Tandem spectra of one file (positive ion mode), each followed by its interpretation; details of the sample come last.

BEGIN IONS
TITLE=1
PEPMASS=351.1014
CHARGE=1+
70.0655 4 C4H8N+
91.0543 3
114.0009 6 C4H4NOS+
114.0373 20 C5H8NS+
118.0652 5 C8H8N+
146.0601 3
160.0429 100 C6H10NO2S+
161.0464 7
164.0530 4
174.0551 31 C10H8NO2+
175.0585 4
189.0693 8
192.0477 11 C10H10NOS+
192.0656 11 C10H10NO3+
END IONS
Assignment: Likely formula C16H18N2O5S ([M+H]+, ion C16H19N2O5S+). Class: Peptidomimetics. tR 145 s.
Possible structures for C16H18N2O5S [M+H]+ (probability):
CC1(C)SC2C(NC(=O)C(O)c3ccccc3)C(=O)N2C1C(=O)O, p=0.45
CC1CSC2C(NC(=O)C(O)c3ccccc3)C(=O)N2C1C(=O)O, p=0.05
something else, p=0.50

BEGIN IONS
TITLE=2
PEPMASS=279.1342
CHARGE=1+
74.0603 3
99.0077 10 C4H3O3+
116.0706 100 C5H10NO2+
117.0741 5
127.0390 8 C6H7O3+
136.0757 3 C8H10NO+
146.0601 41 C9H8NO+
147.0637 4
158.0813 37 C7H12NO3+
159.0848 3
174.0551 31 C10H8NO2+
175.0587 4
186.0761 11 C8H12NO4+
220.0970 7 C12H14NO3+
END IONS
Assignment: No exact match. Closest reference: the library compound, CC(=O)NC(CC(=O)c1ccccc1N)C(=O)O ([M+H]+ 251.1026), shifted by +28.0313 (+C2H4). That gives C14H18N2O4 ([M+H]+). The scaffold is a hypothesis. tR 152 s.

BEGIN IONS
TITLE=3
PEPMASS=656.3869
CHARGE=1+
73.0288 4 C3H5O2+
87.0442 21 C4H7O2+
89.0598 100 C4H9O2+
106.0652 10
109.0649 4 C7H9O+
131.0702 5 C6H11O3+
133.0860 56 C6H13O3+
137.0599 27 C8H9O2+
160.0428 8
163.0755 8 C10H11O2+
177.1122 10 C8H17O4+
181.0859 6 C10H13O3+
201.0659 5
447.3488 6 C28H47O4+
END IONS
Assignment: Likely formula C30H54O14 ([M+NH4]+, ion C30H58NO14+). Class: Phenol ethers. tR 155 s.

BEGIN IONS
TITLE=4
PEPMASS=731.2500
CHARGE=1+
87.0442 7 C4H7O2+
89.0598 29
106.0652 100 C7H8N+
133.0859 14
158.1177 10 C8H16NO2+
160.0428 21 C6H10NO2S+
178.0864 7 C10H12NO2+
201.0659 15
223.1079 15 C11H15N2O3+
249.0902 14
259.0712 7
333.0898 22
334.1240 7
382.1434 8
END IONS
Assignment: Ion formula C33H43N6O9S2+; adduct and structure open. tR 156 s.

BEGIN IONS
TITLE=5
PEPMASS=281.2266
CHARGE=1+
67.0546 15 C5H7+
69.0702 11 C5H9+
81.0701 73 C6H9+
85.0286 40
93.0700 14 C7H9+
95.0856 28 C7H11+
107.0856 12 C8H11+
109.1013 12 C8H13+
133.1012 11 C10H13+
145.1012 13 C11H13+
149.1326 18 C11H17+
157.1014 26 C12H13+
185.1325 15 C14H17+
281.2260 100 C21H29+ precursor
END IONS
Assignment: Ion formula C21H29+; adduct and structure open. tR 159 s.

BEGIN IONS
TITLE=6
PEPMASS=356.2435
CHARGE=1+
60.0812 21 C3H10N+
67.0546 19 C5H7+
69.0702 8 C5H9+
71.0494 19 C4H7O+
79.0544 17 C6H7+
81.0700 9 C6H9+
85.0285 20 C4H5O2+
93.0699 21 C7H9+
107.0855 18 C8H11+
109.1012 7 C8H13+
135.1168 45 C10H15+
144.1020 7 C7H14NO2+
153.1274 33 C10H17O+
356.2434 100 C19H34NO5+ precursor
END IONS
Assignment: CAR 12:2;O, C19H33NO5, [M+H]+; acylcarnitine by its class-specific fragments. The places of the oxygens and of any double bond are not determined. tR 164 s.

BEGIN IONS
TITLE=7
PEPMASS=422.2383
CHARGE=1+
83.0857 53 C6H11+
106.0652 43
111.0804 32 C7H11O+
125.0961 28 C8H13O+
143.0703 30 C7H11O3+
167.0856 64 C13H11+
175.0967 45 C8H15O4+
189.1122 27 C9H17O4+
213.1122 100 C11H17O4+
217.1072 39 C10H17O5+
227.1279 56 C12H19O4+
231.1227 50 C11H19O5+
245.1382 45 C12H21O5+
387.2014 59 C19H31O8+
END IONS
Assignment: Ion formula C19H36NO9+; adduct and structure open. tR 165 s.

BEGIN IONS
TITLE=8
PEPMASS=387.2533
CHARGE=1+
55.0547 36 C4H7+
69.0702 48 C5H9+
83.0857 100 C6H11+
85.0285 46 C4H5O2+
97.1012 39 C7H13+
99.0440 49 C5H7O2+
107.0855 34 C8H11+
111.0804 54 C7H11O+
125.0960 62 C8H13O+
143.0702 59 C7H11O3+
175.0968 51 C8H15O4+
213.1115 38 C11H17O4+
351.2307 36 C24H31O2+
387.2533 53 C24H35O4+ precursor
END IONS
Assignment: Ion formula probably C24H35O4+. tR 166 s.

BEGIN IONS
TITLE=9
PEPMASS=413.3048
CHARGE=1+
81.0688 20
95.0843 20
107.0842 18
113.0596 15
121.1012 18 C9H13+
133.1011 32 C10H13+
145.1012 23 C11H13+
147.1168 21 C11H15+
157.1012 18 C12H13+
159.1169 34 C12H15+
253.1949 100 C19H25+
254.1983 23
255.2105 53
395.2944 37 C27H39O2+
END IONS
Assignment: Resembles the [M+H-H2O]+ spectrum of diosgenin (CC1CCC2(OC1)OC1CC3C4CC=C5CC(O)CCC5(C)C4CCC3(C)C1C2C, m/z 397.3101); the precursor differs by +O. That gives C27H41O3+. The scaffold is a hypothesis. tR 169 s.

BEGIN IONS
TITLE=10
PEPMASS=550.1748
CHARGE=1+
106.0652 54 C7H8N+
107.0685 4
118.0651 6 C8H8N+
145.0761 17
160.0428 5 C6H10NO2S+
173.0707 5 C10H9N2O+
201.0658 100
202.0692 11
219.0766 35 C11H11N2O3+
278.1285 5
306.1231 33
307.1264 7
334.1184 22
335.1214 5
END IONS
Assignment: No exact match. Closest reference: Apalcillin, CC1(C)SC2C(NC(=O)C(NC(=O)c3cnc4cccnc4c3O)c3ccccc3)C(=O)N2C1C(=O)O ([M+H]+ 522.1442), shifted by +28.0313 (+C2H4). Formula C27H27N5O6S, [M+H]+. The formula is firmer than the structure. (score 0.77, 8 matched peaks). tR 170 s.

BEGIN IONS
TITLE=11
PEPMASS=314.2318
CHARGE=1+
60.0812 9 C3H10N+
69.0702 4
85.0285 100 C4H5O2+
86.0318 4
135.1169 2 C10H15+
144.1019 2
153.1274 7 C10H17O+
157.0496 5
171.1379 2
255.1589 15 C14H23O4+
256.1625 3
314.2319 43 C17H32NO4+ precursor
END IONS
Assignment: CAR 10:1, C17H32NO4, [M]+ (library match). The chain is known only by its carbons and double bonds. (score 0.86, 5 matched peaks). tR 173 s.

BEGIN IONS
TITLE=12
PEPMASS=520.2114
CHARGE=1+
74.0239 14
106.0652 61 C7H8N+
114.0008 10 C4H4NOS+
114.0372 8 C5H8NS+
132.0808 25
142.1227 7
160.0428 100 C6H10NO2S+
161.0463 6
164.0529 7 C9H10NS+
174.0550 31 C10H8NO2+
188.1282 5 C9H18NO3+
192.0477 23 C10H10NOS+
276.1591 26 C16H22NO3+
350.1171 11 C16H20N3O4S+
END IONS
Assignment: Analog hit: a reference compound | CCC(C)C(C)NC(C(=O)NC1C(=O)N2C1SC(C)(C)C2C(=O)O)c1ccccc1 | [M+H]+ | delta +86.0004 | +C3H2O3. That gives C25H33N3O7S ([M+H]+). The link is tentative. tR 174 s.

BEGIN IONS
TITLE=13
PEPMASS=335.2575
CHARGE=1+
85.0649 31 C5H9O+
95.0855 22 C7H11+
111.0804 19 C7H11O+
147.1168 26 C11H15+
159.1168 22 C12H15+
160.0428 23
161.1326 19 C12H17+
253.1952 37 C19H25+
255.2107 22 C19H27+
257.2262 18 C19H29+
281.2260 100 C21H29+
282.2294 27
299.2362 83 C21H31O+
300.2396 22
END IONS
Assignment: Ion formula C21H35O3+; adduct and structure open. Class: Steroids and steroid derivatives. tR 174 s.

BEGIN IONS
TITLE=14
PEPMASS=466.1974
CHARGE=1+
76.0395 10 C2H6NO2+
163.0866 19 C9H11N2O+
239.1176 7 C15H15N2O+
285.1228 23 C16H17N2O3+
297.1227 9 C17H17N2O3+
304.1173 28 C16H18NO5+
319.1288 8 C16H19N2O5+
343.1285 7 C18H19N2O5+
389.1489 6 C23H21N2O4+
391.1525 6
406.1763 21 C23H24N3O4+
407.1796 7
430.2956 8
466.1971 100 C25H28N3O6+ precursor
END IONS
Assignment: Likely formula C25H27N3O6 ([M+H]+, ion C25H28N3O6+). tR 175 s.
Possible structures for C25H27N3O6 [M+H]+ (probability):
Uroerythrin, C=CC1=C(C)C(=O)N=C1C=c1[nH]c(=Cc2[nH]c(O)c(C)c2CCC(=O)O)c(CCC(=O)O)c1C, p=0.29
C=CC1=C(C)C(=Cc2[nH]c(C=C3NC(=O)C(C)=C3CCC(=O)O)c(CCC(=O)O)c2C)NC1=O, p=0.25
something else, p=0.46

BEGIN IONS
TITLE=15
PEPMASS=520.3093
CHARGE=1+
81.0701 38 C6H9+
95.0856 63 C7H11+
97.0648 45 C6H9O+
106.0653 44 C7H8N+
107.0855 48 C8H11+
109.1012 42 C8H13+
121.1013 38 C9H13+
122.0270 100 C3H8NO2S+
125.0963 36 C8H13O+
133.1011 40 C10H13+
160.0427 75 C6H10NO2S+
381.2795 37 C26H37O2+
399.2889 46 C26H39O3+
520.3070 58 C29H46NO5S+ precursor
END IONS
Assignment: Ion formula probably C29H46NO5S+. tR 179 s.

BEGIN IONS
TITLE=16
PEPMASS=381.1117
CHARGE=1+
81.0701 3
85.0285 4
95.0855 4 C7H11+
105.0335 43 C7H5O+
106.0369 3
114.0372 14 C5H8NS+
116.0706 4 C5H10NO2+
119.0855 4
160.0427 100 C6H10NO2S+
161.0463 7
161.1324 4
206.0271 4
303.0790 5 C15H15N2O3S+
349.0854 4
END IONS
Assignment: Likely formula C17H20N2O6S ([M+H]+, ion C17H21N2O6S+). tR 180 s.

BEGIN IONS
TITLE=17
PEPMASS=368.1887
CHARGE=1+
79.0544 51 C6H7+
91.0543 53 C7H7+
93.0699 50 C7H9+
105.0699 42 C8H9+
107.0856 39 C8H11+
117.0698 46 C9H9+
119.0855 40 C9H11+
122.0270 100 C3H8NO2S+
131.0855 56 C10H11+
132.0114 50 C4H6NO2S+
145.1012 42 C11H13+
187.1481 57 C14H19+
308.1672 38 C17H26NO2S+
368.1874 51 C19H30NO4S+ precursor
END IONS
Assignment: Likely formula C19H29NO4S ([M+H]+, ion C19H30NO4S+). tR 184 s.

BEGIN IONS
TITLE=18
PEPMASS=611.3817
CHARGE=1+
81.0700 25 C6H9+
95.0855 25 C7H11+
107.0856 22 C8H11+
109.1012 35 C8H13+
141.0181 24 C6H5O4+
145.1011 22 C11H13+
159.1171 22 C12H15+
160.0429 30
253.1950 21 C19H25+
363.3053 20
381.3154 100 C27H41O+
382.3192 31
399.3260 31 C27H43O2+
557.3466 26 C33H49O7+
END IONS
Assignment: Ion formula C33H55O10+; adduct and structure open. Class: Steroids and steroid derivatives. tR 186 s.

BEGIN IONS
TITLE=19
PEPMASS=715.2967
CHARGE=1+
89.0597 4
106.0652 2
133.0861 3
160.0428 4
227.1165 2
237.1010 2
253.1330 6 C16H17N2O+
269.1288 3
279.1118 3
297.1229 100 C17H17N2O3+
298.1264 16
299.1385 11 C17H19N2O3+
583.2557 40 C33H35N4O6+
584.2587 15
END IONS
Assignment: Likely formula C38H42N4O10 ([M+H]+, ion C38H43N4O10+). Class: Tetrapyrroles and derivatives. tR 187 s.

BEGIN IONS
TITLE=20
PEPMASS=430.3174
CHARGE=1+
81.0701 36 C6H9+
85.0286 32 C4H5O2+
93.0700 25 C7H9+
95.0856 34 C7H11+
97.1012 29 C7H13+
107.0856 30 C8H11+
109.1012 30 C8H13+
121.1012 46 C9H13+
125.0961 41 C8H13O+
133.0648 24 C9H9O+
133.1012 19 C10H13+
135.1168 24 C10H15+
139.1117 20 C9H15O+
430.3166 100 C23H44NO6+ precursor
END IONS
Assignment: acylcarnitine; CAR 16:1;O2; C23H43NO6; [M+H]+. tR 192 s.

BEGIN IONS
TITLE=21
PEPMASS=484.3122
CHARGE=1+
69.0701 3
87.0441 5 C4H7O2+
89.0598 11 C4H9O2+
99.0441 6 C5H7O2+
103.0390 47 C4H7O3+
131.0703 3
133.0860 6 C6H13O3+
135.1168 5 C10H15+
147.0652 5 C6H11O4+
162.1126 20 C7H16NO3+
191.0913 3
197.1536 100 C12H21O2+
198.1570 13
297.1538 3
END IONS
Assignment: Ion formula C22H46NO10+; adduct and structure open. tR 194 s.

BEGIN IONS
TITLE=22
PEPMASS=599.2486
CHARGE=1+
89.0597 8
197.1533 9 C12H21O2+
227.1178 36 C14H15N2O+
252.1016 30 C16H14NO2+
254.0809 34 C15H12NO3+
269.1282 68 C16H17N2O2+
270.1119 15 C16H16NO3+
271.1075 30 C15H15N2O3+
285.1230 10 C16H17N2O3+
287.1385 100 C16H19N2O3+
288.1418 17
297.1229 8 C17H17N2O3+
299.1382 14 C17H19N2O3+
313.1176 14 C17H17N2O4+
END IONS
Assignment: Likely formula C33H34N4O7 ([M+H]+, ion C33H35N4O7+). tR 194 s.
Possible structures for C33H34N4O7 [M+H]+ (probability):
C=CC1=C(C)C(=Cc2[nH]c(C(=O)c3[nH]c(C=C4NC(=O)C(C)=C4C=C)c(C)c3CCC(=O)O)c(CCC(=O)O)c2C)NC1=O, p=0.45
something else, p=0.55

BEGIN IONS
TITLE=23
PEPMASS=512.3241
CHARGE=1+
81.0701 15 C6H9+
85.0286 40 C4H5O2+
95.0856 19 C7H11+
107.0855 13 C8H11+
109.1013 14 C8H13+
133.1011 12 C10H13+
135.1168 12 C10H15+
141.0182 25 C6H5O4+
147.1168 12 C11H15+
283.2417 94 C21H31+
284.2450 23
301.2520 100 C21H33O+
302.2556 25
319.2630 24 C21H35O2+
END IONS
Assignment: Likely formula C27H42O8 ([M+NH4]+, ion C27H46NO8+). Class: Steroids and steroid derivatives. tR 198 s.
Possible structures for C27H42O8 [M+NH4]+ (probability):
CC(=O)C1CCC2C3CCC4CC(OC5OC(C(=O)O)C(O)C(O)C5O)CCC4(C)C3CCC12C (in silico), p=0.19
something else, p=0.81

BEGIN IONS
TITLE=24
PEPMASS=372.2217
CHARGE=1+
67.0546 60 C5H7+
79.0545 54 C6H7+
81.0701 92 C6H9+
89.0597 44
93.0700 84 C7H9+
95.0856 92 C7H11+
107.0857 76 C8H11+
109.1013 69 C8H13+
121.1013 71 C9H13+
122.0271 100 C3H8NO2S+
132.0115 43 C4H6NO2S+
191.1795 65 C14H23+
312.1987 48 C17H30NO2S+
372.2220 46 C19H34NO4S+ precursor
END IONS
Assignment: Likely formula C19H33NO4S ([M+H]+, ion C19H34NO4S+). tR 206 s.
Possible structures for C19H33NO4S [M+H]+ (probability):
CCCCCCCCCC=CC=CC(CC(=O)O)SCC(N)C(=O)O (in silico), p=0.10
something else, p=0.90

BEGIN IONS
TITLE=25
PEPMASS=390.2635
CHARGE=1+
67.0546 5 C5H7+
71.0859 6 C5H11+
81.0701 5 C6H9+
85.0286 100 C4H5O2+
91.0543 6 C7H7+
93.0700 5 C7H9+
95.0857 5 C7H11+
119.0856 5 C9H11+
131.0856 6 C10H11+
149.0235 27 C8H5O3+
263.2005 6 C17H27O2+
281.2107 11 C17H29O3+
331.1904 6 C20H27O4+
390.2643 25 C23H36NO4+ precursor
END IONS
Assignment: Ion formula C23H36NO4+; adduct and structure open. tR 210 s.

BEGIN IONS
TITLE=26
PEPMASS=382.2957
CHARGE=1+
60.0813 28 C3H10N+
69.0703 69 C5H9+
81.0701 10 C6H9+
83.0857 9 C6H11+
85.0286 100 C4H5O2+
95.0856 9 C7H11+
97.1013 8 C7H13+
109.1013 25 C8H13+
123.1169 21 C9H15+
144.1020 6 C7H14NO2+
147.1169 6 C11H15+
153.1275 6
203.1796 5 C15H23+
382.2956 97 C22H40NO4+ precursor
END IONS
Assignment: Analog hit: CAR 18:2 | [M+H]+ | delta -42.0470 | -C3H6. Ion C22H40NO4+, neutral C22H39NO4. Probably C3H6 fewer (shorter chain); the site is not known. The scaffold is a hypothesis. tR 211 s.

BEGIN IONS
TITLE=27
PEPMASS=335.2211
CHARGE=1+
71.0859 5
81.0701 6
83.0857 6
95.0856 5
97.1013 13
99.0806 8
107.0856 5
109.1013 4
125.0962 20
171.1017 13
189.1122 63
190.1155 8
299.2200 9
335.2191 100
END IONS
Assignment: Not annotated. tR 212 s.

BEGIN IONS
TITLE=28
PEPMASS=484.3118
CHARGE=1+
57.0704 5 C4H9+
71.0859 7 C5H11+
81.0701 4 C6H9+
85.1013 7 C6H13+
89.0598 56 C4H9O2+
95.0857 4
99.0441 4 C5H7O2+
107.0704 4
125.0962 5 C8H13O+
133.0860 12 C6H13O3+
141.0182 7 C6H5O4+
151.0966 100 C6H15O4+
152.1001 6
291.2527 14 C16H35O4+
END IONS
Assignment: Likely formula C22H42O10 ([M+NH4]+, ion C22H46NO10+). tR 214 s.
Possible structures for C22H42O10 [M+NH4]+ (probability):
CCCCCCCCCCOCCOCCOCCOC1OC(C(=O)O)C(O)C(O)C1O (in silico), p=0.17
something else, p=0.83

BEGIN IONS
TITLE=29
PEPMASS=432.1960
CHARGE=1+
81.0702 15 C6H9+
89.0599 12
95.0856 17 C7H11+
100.1122 37 C6H14N+
106.0653 93 C7H8N+
109.1013 18 C8H13+
125.0962 11 C8H13O+
133.0649 37 C9H9O+
140.1071 45 C8H14NO+
160.0429 100 C6H10NO2S+
188.1435 23 C13H18N+
299.1419 60 C14H23N2O3S+
300.1451 12
432.1958 19 C22H30N3O4S+ precursor
END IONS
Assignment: Likely formula C22H29N3O4S ([M+H]+, ion C22H30N3O4S+). tR 215 s.

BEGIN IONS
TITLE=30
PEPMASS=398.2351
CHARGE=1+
60.0449 65 C2H6NO+
67.0546 32 C5H7+
81.0701 32 C6H9+
91.0543 32 C7H7+
105.0700 41 C8H9+
109.1013 35 C8H13+
119.0856 50 C9H11+
122.0271 39 C3H8NO2S+
132.0114 69 C4H6NO2S+
133.1012 45 C10H13+
189.1639 78 C14H21+
310.1830 59 C17H28NO2S+
352.2310 35 C20H34NO2S+
398.2354 100 C21H36NO4S+ precursor
END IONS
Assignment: Ion formula probably C21H36NO4S+. tR 215 s.

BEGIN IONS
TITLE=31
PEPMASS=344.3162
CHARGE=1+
60.0448 100 C2H6NO+
69.0702 12 C5H9+
81.0700 16 C6H9+
83.0856 13 C6H11+
88.0758 79 C4H10NO+
95.0855 22 C7H11+
97.1012 13 C7H13+
109.1011 13 C8H13+
149.0598 29
163.0755 13
177.0910 18
282.2786 38 C18H36NO+
300.2890 44 C18H38NO2+
344.3161 38 C20H42NO3+ precursor
END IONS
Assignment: Ion formula C20H42NO3+; adduct and structure open. tR 241 s.
Possible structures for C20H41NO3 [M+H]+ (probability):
4-(hydroxymethyl)-2-methyl-6-tetradecyl-1,3-oxazinan-5-ol, CCCCCCCCCCCCCCC1OC(C)NC(CO)C1O, p=0.39
something else, p=0.61

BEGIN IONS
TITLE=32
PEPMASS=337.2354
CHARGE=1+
57.0704 4 C4H9+
67.0546 3 C5H7+
69.0703 3 C5H9+
71.0859 5 C5H11+
81.0701 6 C6H9+
89.0598 8
93.0699 3 C7H9+
95.0856 5 C7H11+
99.0805 3 C6H11O+
109.1013 4 C8H13+
151.0965 3
155.1069 3 C9H15O2+
319.2267 4 C20H31O3+
337.2348 100 C20H33O4+ precursor
END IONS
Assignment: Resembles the [M+H]+ spectrum of FA 18:3;O (m/z 295.2268); the precursor differs by +C2H2O. Likely C20H32O4, observed as [M+H]+. Treat the relationship as a lead only. tR 249 s.

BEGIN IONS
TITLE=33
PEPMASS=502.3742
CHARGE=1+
57.0704 23 C4H9+
71.0859 41 C5H11+
85.1013 25 C6H13+
89.0598 100
121.0648 42 C8H9O+
133.0860 63
163.0756 11 C10H11O2+
165.0911 33 C10H13O2+
177.1122 17
209.1173 12 C12H17O3+
247.2055 16 C17H27O+
291.2314 23
359.2068 31 C18H31O7+
485.3471 18 C27H49O7+
END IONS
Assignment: Ion formula C27H52NO7+; adduct and structure open. tR 272 s.

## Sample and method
Source: Homo sapiens
Mass spectrometer: Q Exactive
This injection: material: feces; extract: ethanol-water (9:1); method: C18 reverse phase, positive ESI, Q Exactive; time: day 5
Keywords: SEED, untargeted metabolomics, fecal
